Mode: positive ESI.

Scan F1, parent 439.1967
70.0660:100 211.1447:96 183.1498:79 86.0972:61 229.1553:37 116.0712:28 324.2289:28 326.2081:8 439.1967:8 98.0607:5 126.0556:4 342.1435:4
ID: Ion C21H28N4NaO5+, likely [M+Na]+ of C21H28N4O5; structure open. Class: Polypeptides. Another ion of the same compound would help confirm this. (p = 0.91). RT 6.9 min.
Fragment ions: 70.0660 = C4H8N+ | 86.0972 = C5H12N+ | 98.0607 = C5H8NO+ | 116.0712 = C5H10NO2+ | 126.0556 = C6H8NO2+ | 183.1498 = C10H19N2O+ | 211.1447 = C11H19N2O2+ | 229.1553 = C11H21N2O3+ | 439.1967 = precursor

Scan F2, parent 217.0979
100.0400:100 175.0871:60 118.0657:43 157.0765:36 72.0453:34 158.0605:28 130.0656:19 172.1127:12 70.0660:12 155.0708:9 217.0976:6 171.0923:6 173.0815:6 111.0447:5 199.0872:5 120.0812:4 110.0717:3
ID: Composition C12H13N2O2+; not identified further. (p = 1.00). RT 7.7 min.
Fragment ions: 70.0660 = C4H8N+ | 72.0453 = C3H6NO+ | 100.0400 = C4H6NO2+ | 111.0447 = C6H7O2+ | 118.0657 = C8H8N+ (C4H5NO2 lost) | 130.0656 = C9H8N+ (C3H5NO2 lost) | 157.0765 = C10H9N2+ (C2H4O2 lost) | 158.0605 = C10H8NO+ (C2H5NO lost) | 171.0923 = C11H11N2+ (CH2O2 lost) | 175.0871 = C10H11N2O+ (C2H2O lost) | 199.0872 = C12H11N2O+ (H2O lost) | 217.0976 = precursor

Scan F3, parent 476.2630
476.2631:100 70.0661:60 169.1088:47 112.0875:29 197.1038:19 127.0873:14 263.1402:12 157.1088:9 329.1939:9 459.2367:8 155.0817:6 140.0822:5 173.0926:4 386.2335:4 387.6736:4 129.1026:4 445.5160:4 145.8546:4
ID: Ion C22H34N7O5+, likely [M+H]+ of C22H33N7O5; structure open. Class: Polypeptides. (p = 0.97). RT 4.9 min.
Chance of each structure for C22H33N7O5 [M+H]+: 0.16 N=C(N)NCCCC(N)C(=O)NCC(=O)N1CCCC1C(=O)NC(Cc1ccccc1)C(=O)O (in silico) | 0.84 not listed
Fragment ions: 70.0661 = C4H8N+ | 112.0875 = C5H10N3+ | 127.0873 = C6H11N2O+ | 129.1026 = C6H13N2O+ | 140.0822 = C6H10N3O+ | 155.0817 = C7H11N2O2+ | 157.1088 = C6H13N4O+ | 169.1088 = C7H13N4O+ | 173.0926 = C7H13N2O3+ | 197.1038 = C8H13N4O2+ | 263.1402 = C14H19N2O3+ | 329.1939 = C13H25N6O4+ | 459.2367 = C22H31N6O5+ (NH3 lost) | 476.2631 = precursor

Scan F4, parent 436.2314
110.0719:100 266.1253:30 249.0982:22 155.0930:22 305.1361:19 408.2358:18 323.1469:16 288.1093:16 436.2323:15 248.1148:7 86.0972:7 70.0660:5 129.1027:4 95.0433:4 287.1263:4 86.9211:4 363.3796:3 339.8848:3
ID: Ion C19H30N7O5+, likely [M+H]+ of C19H29N7O5; structure open. (p = 0.94). RT 4.2 min.
Fragment ions: 70.0660 = C4H8N+ | 86.0972 = C5H12N+ | 110.0719 = C5H8N3+ | 129.1027 = C6H13N2O+ | 155.0930 = C6H11N4O+ | 248.1148 = C11H14N5O2+ | 249.0982 = C9H11N7O2+• | 266.1253 = C11H16N5O3+ | 288.1093 = C13H14N5O3+ | 305.1361 = C13H17N6O3+ | 323.1469 = C13H19N6O4+ | 408.2358 = C18H30N7O4+ (CO lost) | 436.2323 = precursor

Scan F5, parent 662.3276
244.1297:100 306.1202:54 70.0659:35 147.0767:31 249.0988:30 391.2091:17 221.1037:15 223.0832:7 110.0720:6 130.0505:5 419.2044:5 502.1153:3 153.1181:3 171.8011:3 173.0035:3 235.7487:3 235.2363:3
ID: Ion C29H44N9O9+, likely [M+H]+ of C29H43N9O9; structure open. Class: Polypeptides. (p = 0.94). RT 5.6 min.
Chance of each structure for C29H43N9O9 [M+H]+: 0.12 CC(C)CC(NC(=O)CNC(=O)C(Cc1cnc[nH]1)NC(=O)C1CCC(=O)N1)C(=O)N1CCCC1C(=O)NC(CCC(N)=O)C(=O)O (in silico) | 0.09 CCC(C)C(NC(=O)CNC(=O)C(Cc1cnc[nH]1)NC(=O)C1CCC(=O)N1)C(=O)N1CCCC1C(=O)NC(CCC(N)=O)C(=O)O (in silico) | 0.79 not listed
Fragment ions: 70.0659 = C4H8N+ | 110.0720 = C5H8N3+ | 130.0505 = C5H8NO3+ | 147.0767 = C5H11N2O3+ | 223.0832 = C9H11N4O3+ | 244.1297 = C10H18N3O4+ | 391.2091 = C17H31N2O8+

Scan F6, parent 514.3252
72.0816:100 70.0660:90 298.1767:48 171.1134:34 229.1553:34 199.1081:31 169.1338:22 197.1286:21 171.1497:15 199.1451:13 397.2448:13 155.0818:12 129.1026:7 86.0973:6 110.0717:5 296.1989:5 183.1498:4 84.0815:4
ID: Ion C24H44N5O7+, likely [M+H]+ of C24H43N5O7; structure open. Class: Polypeptides. (p = 0.96). RT 6.8 min.
Chance of each structure for C24H43N5O7 [M+H]+: 0.22 CC(C)C(NC(=O)C(NC(=O)C(NC(=O)C1CCCN1C(=O)C(N)C(C)O)C(C)C)C(C)C)C(=O)O (in silico) | 0.78 not listed
Fragment ions: 70.0660 = C4H8N+ | 72.0816 = C4H10N+ | 84.0815 = C5H10N+ | 86.0973 = C5H12N+ | 110.0717 = C5H8N3+ | 129.1026 = C6H13N2O+ | 155.0818 = C7H11N2O2+ | 169.1338 = C9H17N2O+ | 171.1134 = C8H15N2O2+ | 171.1497 = C9H19N2O+ | 183.1498 = C10H19N2O+ | 197.1286 = C10H17N2O2+ | 199.1081 = C9H15N2O3+ | 199.1451 = C10H19N2O2+ | 229.1553 = C11H21N2O3+ | 296.1989 = C15H26N3O3+ | 298.1767 = C14H24N3O4+

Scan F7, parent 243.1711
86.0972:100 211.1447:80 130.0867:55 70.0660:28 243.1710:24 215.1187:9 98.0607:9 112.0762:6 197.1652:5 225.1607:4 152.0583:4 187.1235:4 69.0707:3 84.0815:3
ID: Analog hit: diprotin A | CCC(C)C(N)C(=O)N1CCCC1C(=O)NC(C(=O)O)C(C)CC | [M+H]+ | delta -99.0684 | -C5H9NO. Likely C12H22N2O3, observed as [M+H]+. The scaffold is a hypothesis. RT 7.1 min.
Fragment ions: 69.0707 = C5H9+ | 70.0660 = C4H8N+ | 84.0815 = C5H10N+ | 86.0972 = C5H12N+ | 98.0607 = C5H8NO+ | 112.0762 = C6H10NO+ | 130.0867 = C6H12NO2+ | 211.1447 = C11H19N2O2+ (CH4O lost) | 243.1710 = precursor

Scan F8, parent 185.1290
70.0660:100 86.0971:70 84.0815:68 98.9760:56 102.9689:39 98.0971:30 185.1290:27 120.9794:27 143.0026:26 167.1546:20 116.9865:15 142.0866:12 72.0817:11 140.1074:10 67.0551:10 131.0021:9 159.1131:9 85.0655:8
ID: Composition C9H17N2O2+; not identified further. (p = 0.99). RT 4.2 min.
Fragment ions: 67.0551 = C5H7+ | 70.0660 = C4H8N+ | 72.0817 = C4H10N+ | 84.0815 = C5H10N+ | 85.0655 = C5H9O+ | 86.0971 = C5H12N+ (C4H5NO2 lost) | 98.0971 = C6H12N+ (C3H5NO2 lost) | 140.1074 = C8H14NO+ (CH3NO lost) | 142.0866 = C7H12NO2+ (C2H5N lost) | 159.1131 = C7H15N2O2+ (C2H2 lost) | 185.1290 = precursor

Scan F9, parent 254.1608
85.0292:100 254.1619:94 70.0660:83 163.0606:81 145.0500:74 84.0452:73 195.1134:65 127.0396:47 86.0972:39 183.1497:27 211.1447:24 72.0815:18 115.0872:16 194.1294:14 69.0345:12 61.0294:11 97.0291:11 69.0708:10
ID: Composition C10H24NO6+; not identified further. (p = 0.96). RT 6.4 min.
Fragment ions: 61.0294 = C2H5O2+ | 69.0345 = C4H5O+ | 69.0708 = C5H9+ | 85.0292 = C4H5O2+ | 97.0291 = C5H5O2+ | 127.0396 = C6H7O3+ | 254.1619 = precursor

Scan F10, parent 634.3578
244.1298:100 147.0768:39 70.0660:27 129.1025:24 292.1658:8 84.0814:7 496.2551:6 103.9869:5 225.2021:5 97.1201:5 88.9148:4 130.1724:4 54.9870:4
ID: Ion C30H48N7O8+, likely [M+H]+ of C30H47N7O8; structure open. Class: Carboxylic acids and derivatives. (p = 0.91). RT 4.8 min.
Chance of each structure for C30H47N7O8 [M+H]+: 0.21 CC(C)C(NC(=O)C(CCCCN)NC(=O)C(N)Cc1ccc(O)cc1)C(=O)N1CCCC1C(=O)NC(CCC(N)=O)C(=O)O (in silico) | 0.04 CC(C)C(NC(=O)C(Cc1ccc(O)cc1)NC(=O)C(N)CCCCN)C(=O)N1CCCC1C(=O)NC(CCC(N)=O)C(=O)O (in silico) | 0.75 not listed
Fragment ions: 70.0660 = C4H8N+ | 84.0814 = C5H10N+ | 129.1025 = C6H13N2O+ | 147.0768 = C5H11N2O3+ | 244.1298 = C10H18N3O4+ | 292.1658 = C15H22N3O3+

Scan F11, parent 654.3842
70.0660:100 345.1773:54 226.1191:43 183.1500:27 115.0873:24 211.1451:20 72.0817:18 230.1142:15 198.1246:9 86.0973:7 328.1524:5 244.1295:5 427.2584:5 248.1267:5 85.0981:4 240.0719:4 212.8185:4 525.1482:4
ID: Ion C30H52N7O9+, likely [M+H]+ of C30H51N7O9; structure open. (p = 0.98). RT 6.9 min.
Fragment ions: 70.0660 = C4H8N+ | 72.0817 = C4H10N+ | 86.0973 = C5H12N+ | 115.0873 = C5H11N2O+ | 183.1500 = C10H19N2O+ | 198.1246 = C9H16N3O2+ | 211.1451 = C11H19N2O2+ | 226.1191 = C10H16N3O3+ | 230.1142 = C9H16N3O4+ | 240.0719 = C7H14NO8+ | 244.1295 = C10H18N3O4+ | 248.1267 = C10H14N7O+ | 345.1773 = C14H25N4O6+

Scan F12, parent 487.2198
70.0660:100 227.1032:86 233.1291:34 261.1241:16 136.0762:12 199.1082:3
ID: Composition C24H31N4O7+; not identified further. (p = 1.00). RT 6.0 min.
Fragment ions: 70.0660 = C4H8N+ | 136.0762 = C8H10NO+ | 227.1032 = C10H15N2O4+ | 233.1291 = C13H17N2O2+ | 261.1241 = C14H17N2O3+

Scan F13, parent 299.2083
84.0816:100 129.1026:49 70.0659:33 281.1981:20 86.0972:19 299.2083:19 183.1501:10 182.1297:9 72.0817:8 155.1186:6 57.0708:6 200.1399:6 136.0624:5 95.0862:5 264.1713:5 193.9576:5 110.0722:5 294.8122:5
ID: Composition C14H27N4O3+; not identified further. (p = 0.98). RT 5.2 min.
Chance of each structure for C14H28N4O4 [M+H-H2O]+: 0.10 Lys-Ala-Val, CC(NC(=O)C(N)CCCCN)C(=O)NC(C(=O)O)C(C)C | 0.90 not listed
Fragment ions: 57.0708 = C4H9+ | 70.0659 = C4H8N+ | 72.0817 = C4H10N+ | 84.0816 = C5H10N+ | 86.0972 = C5H12N+ | 95.0862 = C7H11+ | 110.0722 = C5H8N3+ | 129.1026 = C6H13N2O+ | 155.1186 = C8H15N2O+ | 182.1297 = C9H16N3O+ | 183.1501 = C10H19N2O+ | 200.1399 = C9H18N3O2+ (C5H9NO lost) | 264.1713 = C14H22N3O2+ (H2O + NH3 lost) | 281.1981 = C14H25N4O2+ (H2O lost) | 299.2083 = precursor

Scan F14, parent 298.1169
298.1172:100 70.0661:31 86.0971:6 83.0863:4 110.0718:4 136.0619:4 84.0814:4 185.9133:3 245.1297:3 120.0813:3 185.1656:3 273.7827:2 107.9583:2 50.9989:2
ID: Composition C14H17N3NaO3+; not identified further. Class: Carboxylic acids and derivatives. Another ion of the same compound would help confirm this. (p = 0.96). RT 4.9 min.
Fragment ions: 70.0661 = C4H8N+ | 83.0863 = C6H11+ | 84.0814 = C5H10N+ | 86.0971 = C5H12N+ | 110.0718 = C5H8N3+ | 120.0813 = C8H10N+ | 245.1297 = C14H17N2O2+ (NNaO lost) | 298.1172 = precursor

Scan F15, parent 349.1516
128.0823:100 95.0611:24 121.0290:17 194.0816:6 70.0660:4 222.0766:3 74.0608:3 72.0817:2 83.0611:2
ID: Ion C16H21N4O5+, likely [M+H]+ of C16H20N4O5; structure open. Class: Carboxylic acids and derivatives. (p = 0.97). RT 5.6 min.
Chance of each structure for C16H20N4O5 [M+H]+: 0.15 CC1OC(c2cccc(O)c2O)NC1C(=O)N(O)CCc1cnc[nH]1 | 0.09 CC(O)C(NC(=O)c1ccccc1O)C(=O)N(O)CCc1cnc[nH]1 (in silico) | 0.03 CC(O)C(NC(=O)c1ccc(O)cc1)C(=O)N(O)CCc1cnc[nH]1 (in silico) | 0.73 not listed
Fragment ions: 95.0611 = C5H7N2+ | 121.0290 = C7H5O2+ | 128.0823 = C5H10N3O+ | 194.0816 = C10H12NO3+

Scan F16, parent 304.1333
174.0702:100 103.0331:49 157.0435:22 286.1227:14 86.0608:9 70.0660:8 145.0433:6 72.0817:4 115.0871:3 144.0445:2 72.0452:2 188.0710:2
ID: Ion C12H22N3O4S+, likely [M+H]+ of C12H21N3O4S; structure open. (p = 0.97). RT 5.5 min.
Fragment ions: 70.0660 = C4H8N+ | 86.0608 = C4H8NO+ | 103.0331 = C3H7N2S+ | 145.0433 = C5H9N2OS+ | 157.0435 = C6H9N2OS+ | 174.0702 = C6H12N3OS+ | 286.1227 = C12H20N3O3S+ (H2O lost)

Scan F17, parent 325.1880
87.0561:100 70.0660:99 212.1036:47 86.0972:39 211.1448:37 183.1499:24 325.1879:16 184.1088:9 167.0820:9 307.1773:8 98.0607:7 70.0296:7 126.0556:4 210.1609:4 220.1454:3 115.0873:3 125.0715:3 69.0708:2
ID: Composition C15H25N4O4+; not identified further. Class: Carboxylic acids and derivatives. (p = 1.00). RT 7.6 min.
Fragment ions: 70.0296 = C3H4NO+ | 70.0660 = C4H8N+ | 86.0972 = C5H12N+ | 87.0561 = C3H7N2O+ | 98.0607 = C5H8NO+ | 167.0820 = C8H11N2O2+ | 183.1499 = C10H19N2O+ | 184.1088 = C8H14N3O2+ | 211.1448 = C11H19N2O2+ | 212.1036 = C9H14N3O3+ | 307.1773 = C15H23N4O3+ (H2O lost) | 325.1879 = precursor

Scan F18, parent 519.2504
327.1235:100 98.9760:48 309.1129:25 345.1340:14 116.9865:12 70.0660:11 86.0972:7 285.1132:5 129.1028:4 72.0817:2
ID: No confident match or formula. RT 7.0 min.

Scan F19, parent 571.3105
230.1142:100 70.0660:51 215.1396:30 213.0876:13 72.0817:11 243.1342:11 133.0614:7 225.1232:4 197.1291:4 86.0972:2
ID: Unknown. RT 5.8 min.

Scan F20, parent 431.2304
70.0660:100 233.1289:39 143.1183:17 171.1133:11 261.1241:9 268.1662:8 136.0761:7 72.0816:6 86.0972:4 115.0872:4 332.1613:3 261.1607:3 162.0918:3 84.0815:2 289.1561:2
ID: Ion C22H31N4O5+, likely [M+H]+ of C22H30N4O5; structure open. Class: Carboxylic acids and derivatives. (p = 0.97). RT 6.0 min.
Fragment ions: 70.0660 = C4H8N+ | 72.0816 = C4H10N+ | 86.0972 = C5H12N+ | 136.0761 = C8H10NO+ | 143.1183 = C7H15N2O+ | 171.1133 = C8H15N2O2+ | 233.1289 = C13H17N2O2+ | 261.1241 = C14H17N2O3+ | 268.1662 = C13H22N3O3+

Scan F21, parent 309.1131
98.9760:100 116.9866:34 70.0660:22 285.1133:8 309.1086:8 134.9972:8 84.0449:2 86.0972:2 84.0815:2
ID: No confident match or formula. RT 7.0 min.

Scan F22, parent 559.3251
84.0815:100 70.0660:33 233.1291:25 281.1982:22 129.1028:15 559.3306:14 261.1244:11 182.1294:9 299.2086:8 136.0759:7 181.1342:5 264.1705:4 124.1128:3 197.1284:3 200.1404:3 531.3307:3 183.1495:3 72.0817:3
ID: Composition C28H43N6O6+; not identified further. Class: Carboxylic acids and derivatives. (p = 0.99). RT 5.1 min.
Fragment ions: 70.0660 = C4H8N+ | 84.0815 = C5H10N+ | 129.1028 = C6H13N2O+ | 136.0759 = C8H10NO+ | 181.1342 = C10H17N2O+ | 182.1294 = C9H16N3O+ | 233.1291 = C13H17N2O2+ | 261.1244 = C14H17N2O3+ | 281.1982 = C14H25N4O2+ | 299.2086 = C14H27N4O3+ | 559.3306 = precursor

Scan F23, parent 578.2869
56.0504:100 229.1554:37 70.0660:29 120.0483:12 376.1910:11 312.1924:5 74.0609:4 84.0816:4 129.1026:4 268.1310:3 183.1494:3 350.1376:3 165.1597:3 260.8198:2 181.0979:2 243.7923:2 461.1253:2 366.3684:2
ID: Ion C24H44N5O9S+, likely [M+H]+ of C24H43N5O9S; structure open. Class: Polypeptides. (p = 0.97). RT 5.2 min.
Chance of each structure for C24H43N5O9S [M+H]+: 0.10 CC(C)CC(NC(=O)C1CCCN1C(=O)C(CCS(C)=O)NC(=O)C(NC(=O)C(N)C(C)O)C(C)O)C(=O)O (in silico) | 0.03 CCC(C)C(NC(=O)C1CCCN1C(=O)C(CCS(C)=O)NC(=O)C(NC(=O)C(N)C(C)O)C(C)O)C(=O)O (in silico) | 0.87 not listed
Fragment ions: 56.0504 = C3H6N+ | 70.0660 = C4H8N+ | 74.0609 = C3H8NO+ | 84.0816 = C5H10N+ | 120.0483 = C4H10NOS+ | 229.1554 = C11H21N2O3+ | 312.1924 = C15H26N3O4+ | 376.1910 = C16H30N3O5S+

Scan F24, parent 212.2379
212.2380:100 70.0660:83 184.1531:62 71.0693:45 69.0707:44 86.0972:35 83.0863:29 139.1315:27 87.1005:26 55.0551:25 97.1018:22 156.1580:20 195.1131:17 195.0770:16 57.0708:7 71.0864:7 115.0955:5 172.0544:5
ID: Ion C14H30N+, likely [M+H]+ of C14H29N; structure open. (p = 0.92). RT 5.6 min.
Fragment ions: 55.0551 = C4H7+ | 57.0708 = C4H9+ | 69.0707 = C5H9+ | 70.0660 = C4H8N+ | 71.0864 = C5H11+ | 83.0863 = C6H11+ | 86.0972 = C5H12N+ | 97.1018 = C7H13+ | 212.2380 = precursor

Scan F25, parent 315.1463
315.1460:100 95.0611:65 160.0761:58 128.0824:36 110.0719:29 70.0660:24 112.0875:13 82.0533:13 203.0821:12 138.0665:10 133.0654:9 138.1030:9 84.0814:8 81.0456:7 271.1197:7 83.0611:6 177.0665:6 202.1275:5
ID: Level 4: C16H18N4O3 | [M+H]+. RT 6.7 min.
Fragment ions: 70.0660 = C4H8N+ | 81.0456 = C4H5N2+ | 83.0611 = C4H7N2+ | 84.0814 = C5H10N+ | 95.0611 = C5H7N2+ | 110.0719 = C5H8N3+ | 112.0875 = C5H10N3+ | 128.0824 = C5H10N3O+ | 133.0654 = C9H9O+ | 138.0665 = C6H8N3O+ | 138.1030 = C7H12N3+ | 160.0761 = C10H10NO+ | 177.0665 = C9H9N2O2+ | 203.0821 = C11H11N2O2+ | 271.1197 = C14H15N4O2+ (C2H4O lost) | 315.1460 = precursor

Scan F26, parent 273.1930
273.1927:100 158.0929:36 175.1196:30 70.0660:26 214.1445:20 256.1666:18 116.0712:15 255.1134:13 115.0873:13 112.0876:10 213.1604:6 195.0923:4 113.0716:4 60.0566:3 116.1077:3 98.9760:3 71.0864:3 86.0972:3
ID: Ion C12H25N4O3+, likely [M+H]+ of C12H24N4O3; structure open. Class: Carboxylic acids and derivatives. (p = 0.96). RT 5.8 min.
Fragment ions: 70.0660 = C4H8N+ | 71.0864 = C5H11+ | 86.0972 = C5H12N+ | 112.0876 = C5H10N3+ | 113.0716 = C5H9N2O+ | 115.0873 = C5H11N2O+ | 116.0712 = C5H10NO2+ | 116.1077 = C6H14NO+ | 158.0929 = C6H12N3O2+ | 175.1196 = C6H15N4O2+ (C6H10O lost) | 213.1604 = C11H21N2O2+ (CH4N2O lost) | 214.1445 = C11H20NO3+ (CH5N3 lost) | 256.1666 = C12H22N3O3+ (NH3 lost) | 273.1927 = precursor

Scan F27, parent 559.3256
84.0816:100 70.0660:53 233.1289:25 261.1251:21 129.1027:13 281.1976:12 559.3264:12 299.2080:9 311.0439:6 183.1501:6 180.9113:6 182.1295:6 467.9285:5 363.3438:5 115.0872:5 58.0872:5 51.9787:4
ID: Ion C28H43N6O6+, likely [M+H]+ of C28H42N6O6; structure open. Class: Carboxylic acids and derivatives. (p = 0.94). RT 5.6 min.
Chance of each structure for C28H42N6O6 [M+H]+: 0.08 CC1NC(=O)C(CCCCN)NC(=O)C(Cc2ccc(O)cc2)NC(=O)C2CCCN2C(=O)C(C(C)C)NC1=O (in silico) | 0.03 CC1NC(=O)C(Cc2ccc(O)cc2)NC(=O)C2CCCN2C(=O)C(C(C)C)NC(=O)C(CCCCN)NC1=O (in silico) | 0.89 not listed
Fragment ions: 70.0660 = C4H8N+ | 84.0816 = C5H10N+ | 115.0872 = C5H11N2O+ | 129.1027 = C6H13N2O+ | 182.1295 = C9H16N3O+ | 183.1501 = C10H19N2O+ | 233.1289 = C13H17N2O2+ | 261.1251 = C14H17N2O3+ | 299.2080 = C14H27N4O3+ | 559.3264 = precursor

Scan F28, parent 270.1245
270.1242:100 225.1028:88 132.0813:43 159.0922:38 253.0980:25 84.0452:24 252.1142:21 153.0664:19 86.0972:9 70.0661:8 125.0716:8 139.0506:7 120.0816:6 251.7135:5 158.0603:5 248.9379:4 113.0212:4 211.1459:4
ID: Composition C15H16N3O2+; not identified further. (p = 0.98). RT 7.5 min.
Fragment ions: 70.0661 = C4H8N+ | 84.0452 = C4H6NO+ | 120.0816 = C8H10N+ | 125.0716 = C6H9N2O+ | 132.0813 = C9H10N+ | 139.0506 = C6H7N2O2+ | 153.0664 = C7H9N2O2+ | 158.0603 = C10H8NO+ | 159.0922 = C10H11N2+ | 225.1028 = C14H13N2O+ (CH3NO lost) | 252.1142 = C15H14N3O+ (H2O lost) | 253.0980 = C15H13N2O2+ (NH3 lost) | 270.1242 = precursor

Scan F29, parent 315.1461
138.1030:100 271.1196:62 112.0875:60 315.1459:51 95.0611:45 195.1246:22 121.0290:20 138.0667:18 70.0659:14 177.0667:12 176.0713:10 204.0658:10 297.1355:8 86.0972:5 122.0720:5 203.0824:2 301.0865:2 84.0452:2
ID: Ion C16H19N4O3+, likely [M+H]+ of C16H18N4O3; structure open. (p = 0.74). RT 7.7 min.
Chance of each structure: 0.41 CC1OC(c2ccccc2O)=NC1C(=O)NCCc1c[nH]cn1 as [M+H]+ | 0.30 CC(O)C(NC(=O)c1ccccc1O)C(=O)NCCc1cnc[nH]1 as [M+H-H2O]+ | 0.29 not listed
Fragment ions: 70.0659 = C4H8N+ | 86.0972 = C5H12N+ | 95.0611 = C5H7N2+ | 112.0875 = C5H10N3+ | 121.0290 = C7H5O2+ | 122.0720 = C6H8N3+ | 138.0667 = C6H8N3O+ | 138.1030 = C7H12N3+ | 176.0713 = C10H10NO2+ | 177.0667 = C9H9N2O2+ | 195.1246 = C9H15N4O+ | 204.0658 = C11H10NO3+ | 271.1196 = C14H15N4O2+ (C2H4O lost) | 297.1355 = C16H17N4O2+ (H2O lost) | 315.1459 = precursor

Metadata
Organism: Pseudomonas fluorescens
Instrument: Q Exactive
Preparation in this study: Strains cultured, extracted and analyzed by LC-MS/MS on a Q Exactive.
Strain: FW300-N2E3
Title: Tiny Earth JGI strains Batch 1
Tags: Tiny Earth, JGI, Antibiotic Discovery
Accession: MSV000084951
